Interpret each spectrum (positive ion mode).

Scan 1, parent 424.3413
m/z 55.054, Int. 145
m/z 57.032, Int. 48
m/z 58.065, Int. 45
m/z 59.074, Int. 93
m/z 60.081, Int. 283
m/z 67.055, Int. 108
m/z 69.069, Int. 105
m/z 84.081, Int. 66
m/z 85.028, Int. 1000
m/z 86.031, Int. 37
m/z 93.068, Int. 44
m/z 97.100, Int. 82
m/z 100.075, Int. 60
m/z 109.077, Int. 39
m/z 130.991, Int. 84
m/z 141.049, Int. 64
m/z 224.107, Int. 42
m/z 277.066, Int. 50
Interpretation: The ion is C25H46NO4+. Likely class: Fatty Acyls. (p = 1.00). Retention 134 s.
Annotated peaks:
  55.054 C4H7+
  57.032 C3H5O+
  58.065 C3H8N+
  60.081 C3H10N+
  67.055 C5H7+
  69.069 C5H9+
  84.081 C5H10N+
  85.028 C4H5O2+
  97.100 C7H13+
  100.075 C5H10NO+

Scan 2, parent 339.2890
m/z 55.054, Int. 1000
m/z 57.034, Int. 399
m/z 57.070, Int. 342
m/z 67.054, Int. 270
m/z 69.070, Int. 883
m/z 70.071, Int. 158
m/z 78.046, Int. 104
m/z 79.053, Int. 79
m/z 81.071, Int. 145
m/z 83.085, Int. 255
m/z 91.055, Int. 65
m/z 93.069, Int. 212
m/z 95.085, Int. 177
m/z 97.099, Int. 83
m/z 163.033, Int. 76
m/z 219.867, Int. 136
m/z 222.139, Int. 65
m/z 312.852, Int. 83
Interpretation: The ion is C21H39O3+. (p = 1.00). Retention 147 s.
Annotated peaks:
  55.054 C4H7+
  57.034 C3H5O+
  57.070 C4H9+
  67.054 C5H7+
  69.070 C5H9+
  78.046 C6H6+•
  79.053 C6H7+
  81.071 C6H9+
  83.085 C6H11+
  93.069 C7H9+
  95.085 C7H11+

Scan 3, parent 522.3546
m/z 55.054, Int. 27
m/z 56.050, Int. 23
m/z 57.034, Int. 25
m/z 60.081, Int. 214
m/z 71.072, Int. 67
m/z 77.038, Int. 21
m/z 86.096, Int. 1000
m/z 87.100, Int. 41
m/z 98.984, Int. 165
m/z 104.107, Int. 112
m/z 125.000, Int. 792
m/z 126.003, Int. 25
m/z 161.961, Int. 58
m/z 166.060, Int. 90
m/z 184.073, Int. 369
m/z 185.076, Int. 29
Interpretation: [M+H]+ of LPC 18:1, C26H52NO7P (rule-based lipid annotation). Retention 161 s.
Annotated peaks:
  60.081 C3H10N+
  86.096 C5H12N+
  98.984 H4O4P+
  104.107 C5H14NO+
  125.000 C2H6O4P+
  184.073 C5H15NO4P+

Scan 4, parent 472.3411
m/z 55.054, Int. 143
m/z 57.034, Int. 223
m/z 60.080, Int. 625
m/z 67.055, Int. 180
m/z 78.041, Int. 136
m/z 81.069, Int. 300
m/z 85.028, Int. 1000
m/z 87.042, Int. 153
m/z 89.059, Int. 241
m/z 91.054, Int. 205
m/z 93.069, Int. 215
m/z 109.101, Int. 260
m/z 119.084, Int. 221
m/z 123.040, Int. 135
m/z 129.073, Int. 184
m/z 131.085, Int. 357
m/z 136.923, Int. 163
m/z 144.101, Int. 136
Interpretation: The ion is C29H46NO4+. Likely class: Fatty Acyls. (p = 1.00). Retention 130 s.
Annotated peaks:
  55.054 C4H7+
  57.034 C3H5O+
  60.080 C3H10N+
  67.055 C5H7+
  81.069 C6H9+
  85.028 C4H5O2+
  91.054 C7H7+
  93.069 C7H9+
  109.101 C8H13+
  131.085 C10H11+
  144.101 C7H14NO2+

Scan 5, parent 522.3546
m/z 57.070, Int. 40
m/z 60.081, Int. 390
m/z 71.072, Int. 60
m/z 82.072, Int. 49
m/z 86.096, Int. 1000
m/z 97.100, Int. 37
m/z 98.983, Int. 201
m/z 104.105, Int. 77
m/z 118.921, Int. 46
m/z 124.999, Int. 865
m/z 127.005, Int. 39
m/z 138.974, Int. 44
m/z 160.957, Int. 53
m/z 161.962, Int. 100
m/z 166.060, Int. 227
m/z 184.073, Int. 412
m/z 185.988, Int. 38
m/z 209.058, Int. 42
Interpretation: C26H53NO7P, [M]+: LPC 18:1 or an isomer (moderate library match). Compound class: lysophosphatidylcholine. Retention 167 s.
Annotated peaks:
  57.070 C4H9+
  60.081 C3H10N+
  86.096 C5H12N+
  97.100 C7H13+
  98.983 H4O4P+
  124.999 C2H6O4P+
  184.073 C5H15NO4P+

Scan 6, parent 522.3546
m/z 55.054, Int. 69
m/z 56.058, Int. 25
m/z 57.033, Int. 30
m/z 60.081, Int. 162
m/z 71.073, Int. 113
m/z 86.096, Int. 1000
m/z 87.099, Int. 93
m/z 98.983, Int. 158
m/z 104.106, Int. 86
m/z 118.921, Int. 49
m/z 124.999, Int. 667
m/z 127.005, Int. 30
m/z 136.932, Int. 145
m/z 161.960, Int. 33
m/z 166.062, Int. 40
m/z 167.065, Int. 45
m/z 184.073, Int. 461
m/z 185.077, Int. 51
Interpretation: LPC 18:1, C26H52NO7P, [M+H]+; lysophosphatidylcholine by its class-specific fragments. Retention 164 s.
Annotated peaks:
  55.054 C4H7+
  60.081 C3H10N+
  86.096 C5H12N+
  98.983 H4O4P+
  104.106 C5H14NO+
  124.999 C2H6O4P+
  184.073 C5H15NO4P+

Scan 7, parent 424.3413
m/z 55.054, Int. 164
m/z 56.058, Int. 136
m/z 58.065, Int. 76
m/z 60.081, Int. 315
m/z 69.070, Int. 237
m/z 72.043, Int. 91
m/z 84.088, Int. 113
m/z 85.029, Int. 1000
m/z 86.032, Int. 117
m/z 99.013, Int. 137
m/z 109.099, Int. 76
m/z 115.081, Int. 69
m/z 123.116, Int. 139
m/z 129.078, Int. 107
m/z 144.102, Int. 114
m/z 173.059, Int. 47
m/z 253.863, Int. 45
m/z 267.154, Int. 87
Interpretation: The ion is C25H46NO4+. Likely class: Fatty Acyls. (p = 0.99). Retention 137 s.
Annotated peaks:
  55.054 C4H7+
  58.065 C3H8N+
  60.081 C3H10N+
  69.070 C5H9+
  85.029 C4H5O2+
  123.116 C9H15+
  144.102 C7H14NO2+
  173.059 C11H9O2+

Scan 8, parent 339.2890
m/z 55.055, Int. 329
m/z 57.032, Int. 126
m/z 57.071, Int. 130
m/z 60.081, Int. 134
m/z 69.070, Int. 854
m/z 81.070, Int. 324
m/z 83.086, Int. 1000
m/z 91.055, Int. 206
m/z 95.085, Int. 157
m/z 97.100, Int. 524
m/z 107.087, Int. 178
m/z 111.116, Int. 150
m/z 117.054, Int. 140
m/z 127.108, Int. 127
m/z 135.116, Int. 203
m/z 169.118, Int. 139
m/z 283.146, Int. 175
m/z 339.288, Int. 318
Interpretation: The ion is C21H39O3+. (p = 0.99). Retention 158 s.
Annotated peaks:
  57.032 C3H5O+
  69.070 C5H9+
  81.070 C6H9+
  83.086 C6H11+
  95.085 C7H11+
  97.100 C7H13+
  117.054 C5H9O3+
  339.288 C21H39O3+ precursor

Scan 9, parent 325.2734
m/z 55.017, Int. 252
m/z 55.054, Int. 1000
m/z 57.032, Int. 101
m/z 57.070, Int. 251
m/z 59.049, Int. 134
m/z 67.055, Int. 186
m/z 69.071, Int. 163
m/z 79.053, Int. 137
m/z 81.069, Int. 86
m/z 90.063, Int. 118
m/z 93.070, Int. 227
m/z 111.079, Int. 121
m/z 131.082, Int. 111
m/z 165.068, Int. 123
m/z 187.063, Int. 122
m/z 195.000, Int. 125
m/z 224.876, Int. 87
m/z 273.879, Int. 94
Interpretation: The ion is C20H37O3+. (p = 0.91). Retention 123 s.
Annotated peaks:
  55.017 C3H3O+
  55.054 C4H7+
  57.070 C4H9+
  59.049 C3H7O+
  81.069 C6H9+
  93.070 C7H9+

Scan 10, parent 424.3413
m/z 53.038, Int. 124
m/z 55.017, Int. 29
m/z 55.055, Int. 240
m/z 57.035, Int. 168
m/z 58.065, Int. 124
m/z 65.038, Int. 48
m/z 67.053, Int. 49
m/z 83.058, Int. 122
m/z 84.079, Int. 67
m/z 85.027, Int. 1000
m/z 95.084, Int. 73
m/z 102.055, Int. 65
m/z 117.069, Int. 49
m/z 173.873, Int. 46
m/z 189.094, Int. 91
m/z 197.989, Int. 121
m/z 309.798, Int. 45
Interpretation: The ion is C25H46NO4+. Likely class: Fatty Acyls. (p = 0.97). Retention 137 s.
Annotated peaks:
  53.038 C4H5+
  55.055 C4H7+
  58.065 C3H8N+
  65.038 C5H5+
  85.027 C4H5O2+
  102.055 C4H8NO2+
  117.069 C9H9+

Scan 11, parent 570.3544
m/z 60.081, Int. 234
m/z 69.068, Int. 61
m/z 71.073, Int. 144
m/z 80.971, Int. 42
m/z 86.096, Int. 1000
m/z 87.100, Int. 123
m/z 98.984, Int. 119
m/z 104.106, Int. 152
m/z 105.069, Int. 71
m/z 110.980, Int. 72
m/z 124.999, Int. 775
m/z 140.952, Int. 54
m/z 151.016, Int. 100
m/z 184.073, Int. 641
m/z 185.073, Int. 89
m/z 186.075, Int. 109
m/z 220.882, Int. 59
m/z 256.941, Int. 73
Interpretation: Fragments are those of a lysophosphatidylcholine. Mass fits LPC 22:5, C30H52NO7P, as [M+H]+. Retention 125 s.
Annotated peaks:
  60.081 C3H10N+
  86.096 C5H12N+
  98.984 H4O4P+
  104.106 C5H14NO+
  105.069 C8H9+
  151.016 C4H8O4P+
  184.073 C5H15NO4P+

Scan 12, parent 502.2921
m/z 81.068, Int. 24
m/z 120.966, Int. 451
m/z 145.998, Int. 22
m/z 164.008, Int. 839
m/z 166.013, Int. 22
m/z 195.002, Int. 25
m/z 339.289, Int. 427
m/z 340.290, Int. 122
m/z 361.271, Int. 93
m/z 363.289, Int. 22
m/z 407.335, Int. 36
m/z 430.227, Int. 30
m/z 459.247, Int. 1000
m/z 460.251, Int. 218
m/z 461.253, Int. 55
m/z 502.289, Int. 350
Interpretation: C23H46NNaO7P+; most likely C23H46NO7P as [M+Na]+. No structure assigned. Likely class: Glycerophospholipids. (p = 0.96). Retention 151 s.
Annotated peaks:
  164.008 C2H8NNaO4P+
  361.271 C21H38NaO3+ (C2H8NO4P lost)
  459.247 C21H41NaO7P+ (C2H5N lost)
  502.289 C23H46NNaO7P+ precursor

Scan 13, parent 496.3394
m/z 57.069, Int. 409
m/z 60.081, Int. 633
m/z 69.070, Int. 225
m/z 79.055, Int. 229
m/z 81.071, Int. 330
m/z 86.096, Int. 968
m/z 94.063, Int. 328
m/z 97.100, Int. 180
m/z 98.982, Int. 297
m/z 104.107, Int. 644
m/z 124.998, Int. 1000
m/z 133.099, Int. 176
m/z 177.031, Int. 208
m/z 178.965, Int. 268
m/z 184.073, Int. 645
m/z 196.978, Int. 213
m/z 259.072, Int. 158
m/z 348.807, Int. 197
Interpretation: Fragments are those of a lysophosphatidylcholine. Mass fits LPC 16:0, C24H50NO7P, as [M+H]+. Branching and the place of the chain on the backbone are not determined. Retention 133 s.
Annotated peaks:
  57.069 C4H9+
  60.081 C3H10N+
  69.070 C5H9+
  86.096 C5H12N+
  97.100 C7H13+
  104.107 C5H14NO+
  177.031 C6H10O4P+
  184.073 C5H15NO4P+
  259.072 C11H16O5P+

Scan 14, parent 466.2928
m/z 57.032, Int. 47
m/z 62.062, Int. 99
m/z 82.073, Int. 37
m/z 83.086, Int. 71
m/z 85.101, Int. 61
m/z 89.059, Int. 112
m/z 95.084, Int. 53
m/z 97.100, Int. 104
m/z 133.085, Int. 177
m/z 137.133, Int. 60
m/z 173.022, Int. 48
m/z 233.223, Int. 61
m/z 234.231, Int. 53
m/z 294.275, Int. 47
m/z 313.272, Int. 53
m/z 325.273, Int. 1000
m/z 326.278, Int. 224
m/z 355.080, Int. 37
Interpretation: Fragments are those of a lysophosphatidylethanolamine. Mass fits LPE 17:1, C22H44NO7P, as [M+H]+. Retention 128 s.
Annotated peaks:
  83.086 C6H11+
  85.101 C6H13+
  89.059 C4H9O2+
  133.085 C6H13O3+
  137.133 C10H17+
  325.273 C20H37O3+ (C2H8NO4P lost)

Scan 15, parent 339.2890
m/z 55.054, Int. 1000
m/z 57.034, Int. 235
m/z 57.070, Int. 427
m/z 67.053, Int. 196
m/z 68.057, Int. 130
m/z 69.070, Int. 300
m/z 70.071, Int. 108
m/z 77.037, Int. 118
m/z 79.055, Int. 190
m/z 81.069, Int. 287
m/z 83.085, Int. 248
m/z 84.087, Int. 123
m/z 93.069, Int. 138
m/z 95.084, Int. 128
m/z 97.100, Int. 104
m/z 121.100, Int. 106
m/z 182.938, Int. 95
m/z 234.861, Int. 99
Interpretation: The ion is C21H39O3+. (p = 1.00). Retention 147 s.
Annotated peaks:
  55.054 C4H7+
  57.034 C3H5O+
  57.070 C4H9+
  69.070 C5H9+
  79.055 C6H7+
  81.069 C6H9+
  83.085 C6H11+
  93.069 C7H9+
  97.100 C7H13+

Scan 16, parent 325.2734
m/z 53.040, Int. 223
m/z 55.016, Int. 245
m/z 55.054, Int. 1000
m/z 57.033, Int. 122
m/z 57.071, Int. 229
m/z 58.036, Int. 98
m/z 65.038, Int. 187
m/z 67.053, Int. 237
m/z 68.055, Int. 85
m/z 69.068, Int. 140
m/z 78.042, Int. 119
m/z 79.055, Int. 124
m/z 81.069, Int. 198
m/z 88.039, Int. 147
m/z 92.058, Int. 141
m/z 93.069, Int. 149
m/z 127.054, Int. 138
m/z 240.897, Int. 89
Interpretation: The ion is C20H37O3+. (p = 0.99). Retention 121 s.
Annotated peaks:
  55.054 C4H7+
  57.033 C3H5O+
  65.038 C5H5+
  79.055 C6H7+
  81.069 C6H9+
  93.069 C7H9+

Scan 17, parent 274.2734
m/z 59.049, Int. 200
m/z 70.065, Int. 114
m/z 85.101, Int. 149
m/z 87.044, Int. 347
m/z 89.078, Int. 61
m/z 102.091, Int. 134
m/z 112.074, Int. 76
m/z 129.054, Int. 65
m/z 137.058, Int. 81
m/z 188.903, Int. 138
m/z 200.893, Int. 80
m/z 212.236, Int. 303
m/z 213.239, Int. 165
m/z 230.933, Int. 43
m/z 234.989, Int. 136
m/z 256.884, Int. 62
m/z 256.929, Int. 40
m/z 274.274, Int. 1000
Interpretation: The ion is C16H36NO2+. (p = 0.94). Retention 148 s.
Annotated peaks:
  59.049 C3H7O+
  70.065 C4H8N+
  85.101 C6H13+ (C10H23NO2 lost)
  87.044 C4H7O2+ (C12H29N lost)
  102.091 C5H12NO+ (C11H24O lost)
  212.236 C14H30N+ (C2H6O2 lost)
  274.274 C16H36NO2+ precursor
Structure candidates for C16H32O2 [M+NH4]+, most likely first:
  Palmitic acid, CCCCCCCCCCCCCCCC(=O)O, p=0.30
  Ethyl myristate, CCCCCCCCCCCCCC(=O)OCC, p=0.04
  not listed, p=0.66

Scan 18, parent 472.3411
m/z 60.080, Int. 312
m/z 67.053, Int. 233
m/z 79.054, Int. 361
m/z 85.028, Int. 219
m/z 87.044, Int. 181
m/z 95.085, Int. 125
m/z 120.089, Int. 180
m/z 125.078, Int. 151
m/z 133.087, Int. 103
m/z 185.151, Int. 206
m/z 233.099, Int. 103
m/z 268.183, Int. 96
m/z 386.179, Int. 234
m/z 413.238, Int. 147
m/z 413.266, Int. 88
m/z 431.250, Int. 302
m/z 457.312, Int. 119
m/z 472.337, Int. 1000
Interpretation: Level 3: CAR 22:6 | C29H45NO4 | [M+H]+. Retention 134 s.
Annotated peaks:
  60.080 C3H10N+
  67.053 C5H7+
  79.054 C6H7+
  85.028 C4H5O2+
  87.044 C4H7O2+
  95.085 C7H11+
  268.183 C19H24O+•
  472.337 C29H46NO4+ precursor

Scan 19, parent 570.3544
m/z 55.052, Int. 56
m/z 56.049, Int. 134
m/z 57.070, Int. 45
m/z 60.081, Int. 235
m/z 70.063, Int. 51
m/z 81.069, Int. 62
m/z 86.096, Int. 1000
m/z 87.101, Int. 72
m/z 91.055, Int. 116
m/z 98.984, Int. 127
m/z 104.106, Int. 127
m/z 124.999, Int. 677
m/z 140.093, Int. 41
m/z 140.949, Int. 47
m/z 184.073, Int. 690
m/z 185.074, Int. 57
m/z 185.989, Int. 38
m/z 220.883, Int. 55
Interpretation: Fragments are those of a lysophosphatidylcholine. Mass fits LPC 22:5, C30H52NO7P, as [M+H]+. Retention 124 s.
Annotated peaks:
  56.049 C3H6N+
  57.070 C4H9+
  60.081 C3H10N+
  81.069 C6H9+
  86.096 C5H12N+
  91.055 C7H7+
  98.984 H4O4P+
  124.999 C2H6O4P+
  184.073 C5H15NO4P+

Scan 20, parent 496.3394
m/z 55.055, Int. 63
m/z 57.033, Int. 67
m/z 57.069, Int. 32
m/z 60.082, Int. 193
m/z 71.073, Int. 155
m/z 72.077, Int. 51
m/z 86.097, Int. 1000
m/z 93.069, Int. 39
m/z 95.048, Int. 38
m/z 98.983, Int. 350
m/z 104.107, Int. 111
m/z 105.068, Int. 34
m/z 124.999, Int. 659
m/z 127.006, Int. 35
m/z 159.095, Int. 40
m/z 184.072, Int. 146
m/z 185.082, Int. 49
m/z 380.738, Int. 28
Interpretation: The ion is C24H51NO7P+. Likely class: Glycerophospholipids. (p = 1.00). Retention 129 s.
Annotated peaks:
  55.055 C4H7+
  57.033 C3H5O+
  60.082 C3H10N+
  86.097 C5H12N+
  104.107 C5H14NO+
  124.999 C2H6O4P+
  184.072 C9H12O4+•

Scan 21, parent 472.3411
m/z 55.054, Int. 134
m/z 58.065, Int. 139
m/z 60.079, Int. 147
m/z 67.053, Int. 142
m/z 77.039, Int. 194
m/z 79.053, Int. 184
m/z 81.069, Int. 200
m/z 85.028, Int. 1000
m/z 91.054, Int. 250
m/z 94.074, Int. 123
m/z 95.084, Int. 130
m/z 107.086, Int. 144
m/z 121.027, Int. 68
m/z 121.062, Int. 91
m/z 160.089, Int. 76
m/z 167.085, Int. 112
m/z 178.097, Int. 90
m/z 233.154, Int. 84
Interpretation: The ion is C29H46NO4+. (p = 0.95). Retention 130 s.
Annotated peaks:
  55.054 C4H7+
  58.065 C3H8N+
  77.039 C6H5+
  81.069 C6H9+
  85.028 C4H5O2+
  91.054 C7H7+
  107.086 C8H11+
  167.085 C13H11+
  233.154 C15H21O2+

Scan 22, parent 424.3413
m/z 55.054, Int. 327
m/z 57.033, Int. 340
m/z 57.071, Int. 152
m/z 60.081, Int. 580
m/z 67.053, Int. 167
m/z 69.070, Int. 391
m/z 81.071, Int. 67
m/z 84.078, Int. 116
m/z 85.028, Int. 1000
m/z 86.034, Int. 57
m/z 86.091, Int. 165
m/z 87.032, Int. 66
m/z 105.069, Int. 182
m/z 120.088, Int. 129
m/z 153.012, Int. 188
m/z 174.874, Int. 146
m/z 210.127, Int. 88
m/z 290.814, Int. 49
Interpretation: The ion is C25H46NO4+. Likely class: Fatty Acyls. (p = 0.98). Retention 133 s.
Annotated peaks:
  55.054 C4H7+
  57.033 C3H5O+
  57.071 C4H9+
  60.081 C3H10N+
  67.053 C5H7+
  69.070 C5H9+
  81.071 C6H9+
  85.028 C4H5O2+
  105.069 C8H9+
  210.127 C15H16N+

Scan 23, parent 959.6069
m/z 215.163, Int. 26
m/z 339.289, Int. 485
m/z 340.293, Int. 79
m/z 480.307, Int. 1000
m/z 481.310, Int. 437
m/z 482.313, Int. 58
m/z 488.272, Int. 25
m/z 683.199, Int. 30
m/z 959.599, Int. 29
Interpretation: The ion is C46H93N2O14P2+. Likely class: Glycerophospholipids. (p = 0.97). Retention 150 s.
Annotated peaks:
  339.289 C21H39O3+
  480.307 C23H47NO7P+
  959.599 C46H93N2O14P2+ precursor

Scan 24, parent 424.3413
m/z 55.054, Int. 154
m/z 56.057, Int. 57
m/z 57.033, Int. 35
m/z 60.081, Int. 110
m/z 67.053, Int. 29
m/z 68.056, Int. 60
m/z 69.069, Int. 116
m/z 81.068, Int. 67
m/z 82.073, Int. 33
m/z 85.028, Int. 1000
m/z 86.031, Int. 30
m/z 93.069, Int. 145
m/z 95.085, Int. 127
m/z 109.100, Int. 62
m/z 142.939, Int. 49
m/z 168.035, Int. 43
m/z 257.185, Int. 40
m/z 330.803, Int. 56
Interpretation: The ion is C25H46NO4+. Likely class: Fatty Acyls. (p = 1.00). Retention 134 s.
Annotated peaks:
  55.054 C4H7+
  60.081 C3H10N+
  85.028 C4H5O2+
  95.085 C7H11+
  109.100 C8H13+

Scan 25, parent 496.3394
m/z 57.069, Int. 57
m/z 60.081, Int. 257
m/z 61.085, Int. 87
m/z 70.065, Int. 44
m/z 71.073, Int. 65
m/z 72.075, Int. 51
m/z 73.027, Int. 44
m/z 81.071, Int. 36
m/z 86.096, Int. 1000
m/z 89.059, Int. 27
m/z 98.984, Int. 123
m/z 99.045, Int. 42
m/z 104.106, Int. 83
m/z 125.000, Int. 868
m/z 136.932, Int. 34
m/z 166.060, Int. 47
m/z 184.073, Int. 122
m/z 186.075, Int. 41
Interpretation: The ion is C24H51NO7P+. Likely class: Glycerophospholipids. (p = 1.00). Retention 128 s.
Annotated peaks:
  57.069 C4H9+
  60.081 C3H10N+
  70.065 C4H8N+
  73.027 C3H5O2+
  86.096 C5H12N+
  98.984 H4O4P+
  99.045 C5H7O2+
  104.106 C5H14NO+
  125.000 C2H6O4P+
  184.073 C5H15NO4P+
  186.075 C8H12NO4+

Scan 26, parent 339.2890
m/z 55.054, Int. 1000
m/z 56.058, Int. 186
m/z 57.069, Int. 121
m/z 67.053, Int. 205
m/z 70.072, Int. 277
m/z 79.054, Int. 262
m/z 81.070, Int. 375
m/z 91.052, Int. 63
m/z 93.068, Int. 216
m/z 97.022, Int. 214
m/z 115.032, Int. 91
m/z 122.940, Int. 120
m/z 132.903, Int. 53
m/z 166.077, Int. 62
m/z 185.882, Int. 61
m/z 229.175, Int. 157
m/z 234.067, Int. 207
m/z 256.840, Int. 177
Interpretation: The ion is C21H39O3+. (p = 0.96). Retention 159 s.
Annotated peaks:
  55.054 C4H7+
  67.053 C5H7+
  79.054 C6H7+
  81.070 C6H9+

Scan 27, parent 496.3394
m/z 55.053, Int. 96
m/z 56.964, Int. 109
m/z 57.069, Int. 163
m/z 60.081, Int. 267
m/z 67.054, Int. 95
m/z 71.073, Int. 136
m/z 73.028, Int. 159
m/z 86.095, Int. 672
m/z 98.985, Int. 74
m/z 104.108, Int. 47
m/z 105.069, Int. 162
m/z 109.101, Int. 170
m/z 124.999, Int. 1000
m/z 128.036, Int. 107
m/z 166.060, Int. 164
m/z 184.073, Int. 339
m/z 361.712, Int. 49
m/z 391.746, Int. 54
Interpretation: The ion is C24H51NO7P+. Likely class: Glycerophospholipids. (p = 1.00). Retention 132 s.
Annotated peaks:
  57.069 C4H9+
  60.081 C3H10N+
  67.054 C5H7+
  73.028 C3H5O2+
  105.069 C8H9+
  109.101 C8H13+
  124.999 C2H6O4P+
  184.073 C5H15NO4P+

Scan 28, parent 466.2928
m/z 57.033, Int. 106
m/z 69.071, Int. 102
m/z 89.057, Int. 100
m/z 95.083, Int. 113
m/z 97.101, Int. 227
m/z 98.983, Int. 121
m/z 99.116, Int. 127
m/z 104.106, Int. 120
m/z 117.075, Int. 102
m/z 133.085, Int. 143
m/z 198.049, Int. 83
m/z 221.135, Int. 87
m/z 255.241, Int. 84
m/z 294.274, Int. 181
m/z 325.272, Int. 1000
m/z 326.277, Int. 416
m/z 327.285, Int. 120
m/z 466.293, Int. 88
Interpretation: The ion is C22H45NO7P+. Likely class: Glycerophospholipids. (p = 0.99). Retention 129 s.
Annotated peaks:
  57.033 C3H5O+
  97.101 C7H13+
  98.983 H4O4P+
  104.106 C5H14NO+
  325.272 C20H37O3+ (C2H8NO4P lost)
  466.293 C22H45NO7P+ precursor

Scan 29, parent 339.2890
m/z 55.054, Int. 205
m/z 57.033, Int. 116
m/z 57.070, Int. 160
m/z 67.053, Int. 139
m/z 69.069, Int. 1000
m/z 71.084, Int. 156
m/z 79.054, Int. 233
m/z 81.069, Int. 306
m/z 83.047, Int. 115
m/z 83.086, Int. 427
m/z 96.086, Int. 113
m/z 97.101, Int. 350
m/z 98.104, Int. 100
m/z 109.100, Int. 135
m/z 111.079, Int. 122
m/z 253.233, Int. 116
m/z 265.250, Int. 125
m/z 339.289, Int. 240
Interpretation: C21H39O3+; most likely C21H40O4 as [M+H-H2O]+. No structure assigned. Likely class: Glycerolipids. (p = 0.93). Retention 157 s.
Annotated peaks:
  55.054 C4H7+
  57.033 C3H5O+
  57.070 C4H9+
  69.069 C5H9+
  71.084 C5H11+
  79.054 C6H7+
  81.069 C6H9+
  83.086 C6H11+
  97.101 C7H13+
  339.289 C21H39O3+ precursor

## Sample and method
Species: Tunicata
Instrument: 6545 Q-TOF LC/MS
Preparation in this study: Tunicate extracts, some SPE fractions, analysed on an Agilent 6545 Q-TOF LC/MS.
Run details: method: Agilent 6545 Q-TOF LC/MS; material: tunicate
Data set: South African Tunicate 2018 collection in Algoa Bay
